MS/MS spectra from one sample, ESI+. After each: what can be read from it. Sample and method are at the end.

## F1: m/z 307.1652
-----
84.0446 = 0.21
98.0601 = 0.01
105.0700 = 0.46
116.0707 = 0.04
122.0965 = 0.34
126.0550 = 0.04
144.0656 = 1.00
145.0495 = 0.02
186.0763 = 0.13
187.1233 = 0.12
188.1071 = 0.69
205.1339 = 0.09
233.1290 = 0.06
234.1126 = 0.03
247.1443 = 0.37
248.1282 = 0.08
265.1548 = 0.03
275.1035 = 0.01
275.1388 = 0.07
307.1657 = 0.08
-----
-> Ion C16H23N2O4+, likely [M+H]+ of C16H22N2O4; structure open. Likely class: Carboxylic acids and derivatives. Estimated probability 0.96. Retention time: 5.6 min.
Annotated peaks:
- 307.1657 = C16H23N2O4+ precursor
- 275.1388 = C15H19N2O3+
- 248.1282 = C14H18NO3+
- 247.1443 = C14H19N2O2+
- 233.1290 = C13H17N2O2+
- 205.1339 = C12H17N2O+
- 188.1071 = C12H14NO+
- 187.1233 = C12H15N2+
- 186.0763 = C8H12NO4+
- 144.0656 = C6H10NO3+
- 122.0965 = C8H12N+
- 105.0700 = C8H9+
- 84.0446 = C4H6NO+
Possible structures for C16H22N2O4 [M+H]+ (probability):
- 21% COC(=O)C(CCC(=O)NCCc1ccccc1)NC(C)=O (in silico)
- 79% not listed

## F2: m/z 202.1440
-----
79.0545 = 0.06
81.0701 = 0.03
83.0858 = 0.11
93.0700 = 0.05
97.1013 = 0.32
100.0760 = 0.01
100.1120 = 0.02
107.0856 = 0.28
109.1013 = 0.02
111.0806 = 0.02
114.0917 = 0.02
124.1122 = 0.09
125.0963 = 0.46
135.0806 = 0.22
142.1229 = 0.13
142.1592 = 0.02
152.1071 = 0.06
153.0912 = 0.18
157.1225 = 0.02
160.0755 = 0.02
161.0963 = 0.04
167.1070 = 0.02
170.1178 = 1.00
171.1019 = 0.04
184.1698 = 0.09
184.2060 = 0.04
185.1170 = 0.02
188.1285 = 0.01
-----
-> Ion C10H20NO3+, likely [M+H]+ of C10H19NO3; structure open. Likely class: Fatty Acyls. Estimated probability 0.99. Retention time: 5.6 min.
Annotated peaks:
- 170.1178 = C9H16NO2+
- 153.0912 = C9H13O2+
- 152.1071 = C9H14NO+
- 142.1229 = C8H16NO+
- 135.0806 = C9H11O+
- 125.0963 = C8H13O+
- 124.1122 = C8H14N+
- 107.0856 = C8H11+
- 97.1013 = C7H13+
- 93.0700 = C7H9+
- 83.0858 = C6H11+
- 79.0545 = C6H7+
Possible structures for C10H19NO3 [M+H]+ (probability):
- 42% methyl 9-amino-9-oxononanoate, COC(=O)CCCCCCCC(N)=O
- 3% 10-amino-10-oxodecanoic acid, NC(=O)CCCCCCCCC(=O)O
- 3% 8-amino-3,6-dimethyl-8-oxooctanoic acid, CC(CCC(C)CC(=O)O)CC(N)=O
- 52% not listed

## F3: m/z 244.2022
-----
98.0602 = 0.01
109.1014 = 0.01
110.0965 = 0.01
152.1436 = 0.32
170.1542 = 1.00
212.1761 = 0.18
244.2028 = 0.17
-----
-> Ion formula C12H26N3O2+; adduct and structure open. Estimated probability 0.98. Retention time: 5.6 min.
Annotated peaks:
- 244.2028 = C12H26N3O2+ precursor
- 212.1761 = C11H22N3O+
- 170.1542 = C10H20NO+
- 152.1436 = C10H18N+

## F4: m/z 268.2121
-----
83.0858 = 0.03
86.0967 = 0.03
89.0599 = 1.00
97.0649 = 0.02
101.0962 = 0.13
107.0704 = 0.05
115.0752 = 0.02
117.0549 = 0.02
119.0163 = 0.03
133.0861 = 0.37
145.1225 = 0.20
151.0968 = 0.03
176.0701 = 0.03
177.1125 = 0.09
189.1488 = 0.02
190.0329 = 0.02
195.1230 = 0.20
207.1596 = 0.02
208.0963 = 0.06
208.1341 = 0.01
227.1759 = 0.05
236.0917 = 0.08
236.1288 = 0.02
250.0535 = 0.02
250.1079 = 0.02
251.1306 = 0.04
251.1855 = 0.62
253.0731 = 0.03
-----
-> [M+NH4]+ of C12H26O5: Tetraethyleneglycol monobutyl ether, CCCCOCCOCCOCCOCCO. Likely class: Organooxygen compounds. Estimated probability 0.90. Retention time: 5.6 min.
Annotated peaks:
- 251.1855 = C12H27O5+
- 195.1230 = C8H19O5+
- 145.1225 = C8H17O2+
- 133.0861 = C6H13O3+
- 107.0704 = C4H11O3+
- 101.0962 = C6H13O+
- 89.0599 = C4H9O2+
Possible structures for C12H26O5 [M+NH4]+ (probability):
- 90% Tetraethyleneglycol monobutyl ether, CCCCOCCOCCOCCOCCO
- 10% not listed

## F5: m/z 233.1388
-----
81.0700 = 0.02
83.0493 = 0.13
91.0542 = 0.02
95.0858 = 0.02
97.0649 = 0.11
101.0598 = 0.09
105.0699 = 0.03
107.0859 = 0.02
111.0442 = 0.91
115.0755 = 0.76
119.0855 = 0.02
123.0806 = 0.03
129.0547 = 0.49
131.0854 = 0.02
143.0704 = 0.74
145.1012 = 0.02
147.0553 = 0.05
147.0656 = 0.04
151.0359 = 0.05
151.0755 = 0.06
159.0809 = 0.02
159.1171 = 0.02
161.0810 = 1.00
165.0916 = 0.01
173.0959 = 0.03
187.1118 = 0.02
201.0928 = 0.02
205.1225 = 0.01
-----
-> Ion C11H21O5+, likely [M+H]+ of C11H20O5; structure open. Estimated probability 0.99. Retention time: 5.7 min.
Annotated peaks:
- 161.0810 = C7H13O4+
- 151.0755 = C9H11O2+
- 147.0656 = C6H11O4+
- 143.0704 = C7H11O3+
- 129.0547 = C6H9O3+
- 115.0755 = C6H11O2+
- 111.0442 = C6H7O2+
- 101.0598 = C5H9O2+
- 97.0649 = C6H9O+
- 83.0493 = C5H7O+
Possible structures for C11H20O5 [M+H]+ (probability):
- 24% 6-O-(4-hydroxybutyl) 1-O-methyl hexanedioate, COC(=O)CCCCC(=O)OCCCCO
- 16% 7-(4-hydroxybutoxy)-7-oxoheptanoic acid, O=C(O)CCCCCC(=O)OCCCCO
- 3% neopentyl glycol adipate, CC(C)(CO)COC(=O)CCCCC(=O)O
- 57% not listed

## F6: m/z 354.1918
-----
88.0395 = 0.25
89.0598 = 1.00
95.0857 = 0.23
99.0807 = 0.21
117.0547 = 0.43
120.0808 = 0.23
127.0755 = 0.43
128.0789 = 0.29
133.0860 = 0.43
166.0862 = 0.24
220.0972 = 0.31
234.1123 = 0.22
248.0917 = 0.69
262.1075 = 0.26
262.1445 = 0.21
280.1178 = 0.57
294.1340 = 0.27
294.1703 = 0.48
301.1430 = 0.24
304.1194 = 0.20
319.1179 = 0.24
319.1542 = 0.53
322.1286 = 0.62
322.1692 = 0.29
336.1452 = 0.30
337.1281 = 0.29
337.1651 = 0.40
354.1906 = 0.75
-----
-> Ion formula C18H28NO6+; adduct and structure open. Estimated probability 0.97. Retention time: 5.7 min.
Annotated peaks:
- 354.1906 = C18H28NO6+ precursor
- 337.1651 = C18H25O6+
- 319.1542 = C18H23O5+
- 301.1430 = C18H21O4+
- 294.1703 = C16H24NO4+
- 294.1340 = C15H20NO5+
- 280.1178 = C14H18NO5+
- 262.1445 = C15H20NO3+
- 234.1123 = C13H16NO3+
- 220.0972 = C12H14NO3+
- 166.0862 = C9H12NO2+
- 133.0860 = C6H13O3+
- 127.0755 = C7H11O2+
- 117.0547 = C5H9O3+
- 99.0807 = C6H11O+
- 95.0857 = C7H11+
- 89.0598 = C4H9O2+

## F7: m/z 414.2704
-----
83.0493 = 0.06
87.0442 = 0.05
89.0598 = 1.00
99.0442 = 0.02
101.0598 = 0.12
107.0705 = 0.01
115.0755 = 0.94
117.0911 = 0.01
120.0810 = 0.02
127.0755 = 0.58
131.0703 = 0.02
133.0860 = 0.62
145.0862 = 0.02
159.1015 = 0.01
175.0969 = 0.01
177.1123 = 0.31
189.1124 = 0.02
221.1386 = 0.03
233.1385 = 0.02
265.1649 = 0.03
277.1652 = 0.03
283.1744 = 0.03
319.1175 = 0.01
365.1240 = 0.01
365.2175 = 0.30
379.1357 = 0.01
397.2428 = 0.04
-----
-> Ion C18H40NO9+, likely [M+NH4]+ of C18H36O9; structure open. Estimated probability 0.99. Retention time: 5.7 min.
Annotated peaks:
- 365.2175 = C17H33O8+
- 177.1123 = C8H17O4+
- 133.0860 = C6H13O3+
- 127.0755 = C7H11O2+
- 115.0755 = C6H11O2+
- 101.0598 = C5H9O2+
- 89.0598 = C4H9O2+
- 87.0442 = C4H7O2+
- 83.0493 = C5H7O+

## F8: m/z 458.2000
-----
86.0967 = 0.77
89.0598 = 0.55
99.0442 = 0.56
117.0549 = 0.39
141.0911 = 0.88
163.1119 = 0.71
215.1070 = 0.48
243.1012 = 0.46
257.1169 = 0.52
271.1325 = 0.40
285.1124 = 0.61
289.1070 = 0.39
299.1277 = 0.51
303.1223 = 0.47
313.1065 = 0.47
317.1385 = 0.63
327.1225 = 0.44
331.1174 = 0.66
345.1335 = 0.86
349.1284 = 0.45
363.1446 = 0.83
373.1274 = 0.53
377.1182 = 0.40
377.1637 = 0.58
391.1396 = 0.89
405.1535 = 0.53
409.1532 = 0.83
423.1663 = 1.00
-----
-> Ion formula C21H32NO10+; adduct and structure open. Estimated probability 1.00. Retention time: 5.7 min.
Annotated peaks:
- 423.1663 = C21H27O9+
- 405.1535 = C21H25O8+
- 391.1396 = C20H23O8+
- 373.1274 = C20H21O7+
- 363.1446 = C19H23O7+
- 349.1284 = C18H21O7+
- 345.1335 = C19H21O6+
- 331.1174 = C18H19O6+
- 327.1225 = C19H19O5+
- 317.1385 = C18H21O5+
- 313.1065 = C18H17O5+
- 299.1277 = C18H19O4+
- 243.1012 = C15H15O3+
- 215.1070 = C14H15O2+
- 163.1119 = C11H15O+
- 141.0911 = C8H13O2+
- 117.0549 = C5H9O3+
- 99.0442 = C5H7O2+
- 89.0598 = C4H9O2+

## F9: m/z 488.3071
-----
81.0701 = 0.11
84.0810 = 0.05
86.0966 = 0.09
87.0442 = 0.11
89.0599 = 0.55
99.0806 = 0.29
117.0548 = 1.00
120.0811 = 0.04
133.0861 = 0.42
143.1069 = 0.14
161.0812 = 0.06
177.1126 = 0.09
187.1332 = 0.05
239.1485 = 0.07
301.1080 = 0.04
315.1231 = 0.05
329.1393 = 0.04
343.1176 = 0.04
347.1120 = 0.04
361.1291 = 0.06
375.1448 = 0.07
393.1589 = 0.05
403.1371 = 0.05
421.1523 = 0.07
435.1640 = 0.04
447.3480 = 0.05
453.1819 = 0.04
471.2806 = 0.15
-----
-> Ion formula C21H46NO11+; adduct and structure open. Estimated probability 1.00. Retention time: 5.7 min.
Annotated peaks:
- 471.2806 = C21H43O11+
- 239.1485 = C10H23O6+
- 187.1332 = C10H19O3+
- 177.1126 = C8H17O4+
- 161.0812 = C7H13O4+
- 143.1069 = C8H15O2+
- 133.0861 = C6H13O3+
- 117.0548 = C5H9O3+
- 99.0806 = C6H11O+
- 89.0599 = C4H9O2+
- 87.0442 = C4H7O2+
- 81.0701 = C6H9+

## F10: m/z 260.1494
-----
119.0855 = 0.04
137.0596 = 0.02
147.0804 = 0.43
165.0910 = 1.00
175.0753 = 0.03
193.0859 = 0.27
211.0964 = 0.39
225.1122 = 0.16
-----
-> Ion formula C12H22NO5+; adduct and structure open. Estimated probability 1.00. Retention time: 5.8 min.
Annotated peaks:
- 225.1122 = C12H17O4+
- 211.0964 = C11H15O4+
- 193.0859 = C11H13O3+
- 165.0910 = C10H13O2+
- 147.0804 = C10H11O+

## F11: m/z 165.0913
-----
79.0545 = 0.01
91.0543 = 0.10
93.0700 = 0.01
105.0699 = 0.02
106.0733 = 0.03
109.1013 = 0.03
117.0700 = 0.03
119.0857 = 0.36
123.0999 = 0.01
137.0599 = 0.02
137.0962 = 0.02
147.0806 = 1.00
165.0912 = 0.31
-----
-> Ion formula C10H13O2+; adduct and structure open. Estimated probability 1.00. Retention time: 5.8 min.
Annotated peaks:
- 165.0912 = C10H13O2+ precursor
- 147.0806 = C10H11O+
- 119.0857 = C9H11+
- 91.0543 = C7H7+

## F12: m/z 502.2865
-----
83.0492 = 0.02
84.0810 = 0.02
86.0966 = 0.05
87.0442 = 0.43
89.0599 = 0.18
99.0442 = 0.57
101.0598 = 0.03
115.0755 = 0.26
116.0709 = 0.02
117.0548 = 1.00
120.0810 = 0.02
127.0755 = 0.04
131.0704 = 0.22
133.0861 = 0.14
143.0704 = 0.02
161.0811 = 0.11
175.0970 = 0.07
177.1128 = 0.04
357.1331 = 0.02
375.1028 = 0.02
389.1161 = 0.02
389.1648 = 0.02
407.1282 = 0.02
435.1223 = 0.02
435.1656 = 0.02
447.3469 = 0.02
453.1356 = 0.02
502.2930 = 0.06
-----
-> Ion C21H44NO12+, likely [M+NH4]+ of C21H40O12; structure open. Estimated probability 0.96. Retention time: 5.8 min.
Annotated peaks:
- 177.1128 = C8H17O4+
- 175.0970 = C8H15O4+
- 161.0811 = C7H13O4+
- 133.0861 = C6H13O3+
- 131.0704 = C6H11O3+
- 117.0548 = C5H9O3+
- 115.0755 = C6H11O2+
- 99.0442 = C5H7O2+
- 89.0599 = C4H9O2+
- 87.0442 = C4H7O2+
Possible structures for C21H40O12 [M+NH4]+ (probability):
- 28% COC(=O)CCOCCOCCOCCOCCOCCOCCOCCOCCC(=O)O
- 14% COC(=O)CCOCCOCCOCCOCCOCCOCCOCCOCC(=O)OC
- 6% CC(=O)OCCOCCOCCOCCOCCOCCOCCOCCOCCC(=O)O
- 52% not listed

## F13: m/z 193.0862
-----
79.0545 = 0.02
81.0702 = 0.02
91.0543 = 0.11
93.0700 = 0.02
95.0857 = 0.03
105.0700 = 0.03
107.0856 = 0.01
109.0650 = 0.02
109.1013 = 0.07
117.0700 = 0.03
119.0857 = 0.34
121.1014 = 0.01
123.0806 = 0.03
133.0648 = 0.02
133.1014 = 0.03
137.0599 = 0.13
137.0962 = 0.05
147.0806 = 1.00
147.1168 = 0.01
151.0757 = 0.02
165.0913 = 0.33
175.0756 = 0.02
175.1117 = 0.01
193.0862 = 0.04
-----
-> Ion formula C11H13O3+; adduct and structure open. Estimated probability 1.00. Possibly an in-source product of F10. Retention time: 5.8 min.
Annotated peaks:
- 193.0862 = C11H13O3+ precursor
- 165.0913 = C10H13O2+
- 147.0806 = C10H11O+
- 137.0962 = C9H13O+
- 137.0599 = C8H9O2+
- 119.0857 = C9H11+
- 109.1013 = C8H13+
- 91.0543 = C7H7+

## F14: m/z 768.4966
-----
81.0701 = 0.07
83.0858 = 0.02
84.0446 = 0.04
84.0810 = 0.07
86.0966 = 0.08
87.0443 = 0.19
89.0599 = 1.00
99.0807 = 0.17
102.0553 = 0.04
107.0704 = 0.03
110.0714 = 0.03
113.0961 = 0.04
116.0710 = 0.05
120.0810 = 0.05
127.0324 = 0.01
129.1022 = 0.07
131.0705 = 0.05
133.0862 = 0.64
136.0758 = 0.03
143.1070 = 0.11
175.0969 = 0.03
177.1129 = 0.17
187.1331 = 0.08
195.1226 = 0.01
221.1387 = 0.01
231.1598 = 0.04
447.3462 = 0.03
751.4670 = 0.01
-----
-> Ion C34H74NO17+, likely [M+NH4]+ of C34H70O17; structure open. Likely class: Organooxygen compounds. Estimated probability 0.91. Retention time: 5.8 min.
Annotated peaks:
- 187.1331 = C10H19O3+
- 177.1129 = C8H17O4+
- 143.1070 = C8H15O2+
- 133.0862 = C6H13O3+
- 131.0705 = C6H11O3+
- 113.0961 = C7H13O+
- 99.0807 = C6H11O+
- 89.0599 = C4H9O2+
- 87.0443 = C4H7O2+
- 81.0701 = C6H9+
Possible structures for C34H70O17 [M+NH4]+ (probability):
- 7% CCC(CO)(COCCOCCOCCOCCOCCOCCOCCO)COCCOCCOCCOCCOCCOCCOCCO (in silico)
- 4% CCC(COCCOCCOCCOCCO)(COCCOCCOCCOCCOCCO)COCCOCCOCCOCCOCCO (in silico)
- 89% not listed

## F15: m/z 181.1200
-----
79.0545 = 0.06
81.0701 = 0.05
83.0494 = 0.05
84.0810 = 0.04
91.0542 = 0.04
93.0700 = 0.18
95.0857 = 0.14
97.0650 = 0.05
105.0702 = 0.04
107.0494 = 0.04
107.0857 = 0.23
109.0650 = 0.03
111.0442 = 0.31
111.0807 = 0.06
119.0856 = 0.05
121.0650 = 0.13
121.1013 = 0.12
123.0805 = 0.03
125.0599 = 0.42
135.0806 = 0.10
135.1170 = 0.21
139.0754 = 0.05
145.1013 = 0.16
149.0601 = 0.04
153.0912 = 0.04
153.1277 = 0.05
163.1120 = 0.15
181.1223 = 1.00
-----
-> Ion formula C11H17O2+; adduct and structure open. Estimated probability 0.92. Retention time: 5.8 min.
Annotated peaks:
- 181.1223 = C11H17O2+ precursor
- 163.1120 = C11H15O+
- 153.1277 = C10H17O+
- 153.0912 = C9H13O2+
- 145.1013 = C11H13+
- 139.0754 = C8H11O2+
- 135.1170 = C10H15+
- 135.0806 = C9H11O+
- 125.0599 = C7H9O2+
- 123.0805 = C8H11O+
- 121.1013 = C9H13+
- 121.0650 = C8H9O+
- 119.0856 = C9H11+
- 111.0807 = C7H11O+
- 111.0442 = C6H7O2+
- 109.0650 = C7H9O+
- 107.0857 = C8H11+
- 107.0494 = C7H7O+
- 105.0702 = C8H9+
- 97.0650 = C6H9O+
- 95.0857 = C7H11+
- 93.0700 = C7H9+
- 91.0542 = C7H7+
- 83.0494 = C5H7O+
- 81.0701 = C6H9+
- 79.0545 = C6H7+

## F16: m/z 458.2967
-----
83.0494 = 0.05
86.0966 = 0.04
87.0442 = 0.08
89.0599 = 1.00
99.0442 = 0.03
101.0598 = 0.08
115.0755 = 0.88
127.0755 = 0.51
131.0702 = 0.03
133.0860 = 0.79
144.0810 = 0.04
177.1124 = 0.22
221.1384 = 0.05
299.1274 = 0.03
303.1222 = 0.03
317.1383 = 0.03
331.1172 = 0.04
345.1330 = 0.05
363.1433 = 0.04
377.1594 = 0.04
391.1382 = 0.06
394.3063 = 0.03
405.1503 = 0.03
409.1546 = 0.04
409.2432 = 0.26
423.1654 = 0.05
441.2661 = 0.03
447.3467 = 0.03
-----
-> Ion C20H44NO10+, likely [M+NH4]+ of C20H40O10; structure open. Estimated probability 0.98. Retention time: 5.9 min.
Annotated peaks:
- 409.2432 = C19H37O9+
- 221.1384 = C10H21O5+
- 177.1124 = C8H17O4+
- 133.0860 = C6H13O3+
- 127.0755 = C7H11O2+
- 115.0755 = C6H11O2+
- 101.0598 = C5H9O2+
- 89.0599 = C4H9O2+
- 87.0442 = C4H7O2+
- 83.0494 = C5H7O+

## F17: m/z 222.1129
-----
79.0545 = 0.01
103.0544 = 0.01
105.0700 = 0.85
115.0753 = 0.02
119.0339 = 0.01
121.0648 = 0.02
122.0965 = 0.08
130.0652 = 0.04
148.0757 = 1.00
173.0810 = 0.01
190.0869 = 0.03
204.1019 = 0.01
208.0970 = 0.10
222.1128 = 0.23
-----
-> Ion C12H16NO3+, likely [M+H]+ of C12H15NO3; structure open. Likely class: Fatty Acyls. Estimated probability 1.00. Retention time: 5.9 min.
Annotated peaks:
- 222.1128 = C12H16NO3+ precursor
- 208.0970 = C11H14NO3+
- 148.0757 = C9H10NO+
- 122.0965 = C8H12N+
- 105.0700 = C8H9+
Possible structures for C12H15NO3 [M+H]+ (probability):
- 18% methyl 3-oxo-3-(2-phenylethylamino)propanoate, COC(=O)CC(=O)NCCc1ccccc1
- 4% O=C(O)CCC(=O)NCCc1ccccc1
- 78% not listed

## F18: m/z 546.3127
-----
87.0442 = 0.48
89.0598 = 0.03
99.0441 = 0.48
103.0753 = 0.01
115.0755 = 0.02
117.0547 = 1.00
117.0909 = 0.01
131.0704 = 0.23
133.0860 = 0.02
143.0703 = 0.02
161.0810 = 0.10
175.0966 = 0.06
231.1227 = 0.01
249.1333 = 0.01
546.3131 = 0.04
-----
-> Ion C23H48NO13+, likely [M+NH4]+ of C23H44O13; structure open. Likely class: Carboxylic acids and derivatives. Estimated probability 0.99. Retention time: 5.9 min.
Annotated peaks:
- 546.3131 = C23H48NO13+ precursor
- 175.0966 = C8H15O4+
- 161.0810 = C7H13O4+
- 131.0704 = C6H11O3+
- 117.0547 = C5H9O3+
- 99.0441 = C5H7O2+
- 87.0442 = C4H7O2+
Possible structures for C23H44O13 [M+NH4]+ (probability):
- 18% COC(=O)CCOCCOCCOCCOCCOCCOCCOCCOCCOCCC(=O)O
- 6% COC(=O)CCOCCOCCOCCOCCOCCOCCOCCOCCOCC(=O)OC
- 76% not listed

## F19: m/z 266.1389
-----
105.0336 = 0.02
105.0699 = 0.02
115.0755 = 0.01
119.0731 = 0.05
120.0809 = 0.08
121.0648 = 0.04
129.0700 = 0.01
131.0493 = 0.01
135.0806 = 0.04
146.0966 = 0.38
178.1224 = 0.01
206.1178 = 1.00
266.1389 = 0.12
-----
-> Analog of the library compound (CC(Cc1ccccc1)NC(CC(=O)O)C(=O)O); mass difference +14.0157, +CH2. So [M+H]+ of C14H19NO4. Most simply one more CH2 (methylated form or homolog), position undetermined. The scaffold is a hypothesis. Retention time: 5.9 min.
Annotated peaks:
- 266.1389 = C14H20NO4+ precursor
- 206.1178 = C12H16NO2+
- 178.1224 = C11H16NO+
- 146.0966 = C10H12N+
- 135.0806 = C9H11O+
- 129.0700 = C10H9+
- 121.0648 = C8H9O+
- 120.0809 = C8H10N+
- 105.0699 = C8H9+

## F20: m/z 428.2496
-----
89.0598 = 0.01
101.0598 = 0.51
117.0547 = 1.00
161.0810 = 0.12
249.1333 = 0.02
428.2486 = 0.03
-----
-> Ion C18H38NO10+, likely [M+NH4]+ of C18H34O10; structure open. Estimated probability 0.94. Retention time: 6.0 min.
Annotated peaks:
- 428.2486 = C18H38NO10+ precursor
- 161.0810 = C7H13O4+
- 117.0547 = C5H9O3+
- 101.0598 = C5H9O2+
Possible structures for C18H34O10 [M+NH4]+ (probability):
- 7% COC(=O)COCCOCCOCCOCCOCCOCCOCC(C)=O (in silico)
- 6% CCOC(=O)CCOCCOCCOCCOCCOCCOCC(=O)OC
- 87% not listed

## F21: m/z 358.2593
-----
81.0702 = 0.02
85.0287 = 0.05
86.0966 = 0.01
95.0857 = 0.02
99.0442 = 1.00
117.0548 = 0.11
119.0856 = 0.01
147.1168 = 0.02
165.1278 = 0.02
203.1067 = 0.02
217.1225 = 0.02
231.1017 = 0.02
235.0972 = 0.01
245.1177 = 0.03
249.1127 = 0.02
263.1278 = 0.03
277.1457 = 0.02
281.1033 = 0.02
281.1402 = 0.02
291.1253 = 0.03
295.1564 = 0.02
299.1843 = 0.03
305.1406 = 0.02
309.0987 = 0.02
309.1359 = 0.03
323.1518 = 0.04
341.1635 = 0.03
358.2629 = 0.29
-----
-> Ion formula C19H36NO5+; adduct and structure open. Estimated probability 0.97. Retention time: 6.0 min.
Annotated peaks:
- 358.2629 = C19H36NO5+ precursor
- 117.0548 = C5H9O3+
- 99.0442 = C5H7O2+
- 85.0287 = C4H5O2+

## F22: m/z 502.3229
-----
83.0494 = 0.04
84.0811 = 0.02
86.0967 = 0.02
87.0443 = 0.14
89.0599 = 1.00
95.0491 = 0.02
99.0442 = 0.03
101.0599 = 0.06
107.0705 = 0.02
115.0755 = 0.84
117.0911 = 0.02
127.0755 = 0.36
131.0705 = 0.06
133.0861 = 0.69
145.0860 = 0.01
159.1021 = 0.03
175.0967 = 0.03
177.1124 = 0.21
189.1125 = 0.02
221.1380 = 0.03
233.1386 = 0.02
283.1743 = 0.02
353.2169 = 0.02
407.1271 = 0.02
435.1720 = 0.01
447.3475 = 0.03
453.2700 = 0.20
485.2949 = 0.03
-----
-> Ion C22H48NO11+, likely [M+NH4]+ of C22H44O11; structure open. Likely class: Organooxygen compounds. Estimated probability 0.99. Retention time: 6.0 min.
Annotated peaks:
- 453.2700 = C21H41O10+
- 177.1124 = C8H17O4+
- 133.0861 = C6H13O3+
- 131.0705 = C6H11O3+
- 127.0755 = C7H11O2+
- 115.0755 = C6H11O2+
- 101.0599 = C5H9O2+
- 89.0599 = C4H9O2+
- 87.0443 = C4H7O2+
- 83.0494 = C5H7O+

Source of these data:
Source given for the study: environmental samples
Acquired on: Q Exactive
Preparation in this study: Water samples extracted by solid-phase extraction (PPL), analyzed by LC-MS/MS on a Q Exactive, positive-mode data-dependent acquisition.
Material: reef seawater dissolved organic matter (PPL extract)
Setting: coral reef, Moorea
Extract: solid-phase extraction (PPL)
Study: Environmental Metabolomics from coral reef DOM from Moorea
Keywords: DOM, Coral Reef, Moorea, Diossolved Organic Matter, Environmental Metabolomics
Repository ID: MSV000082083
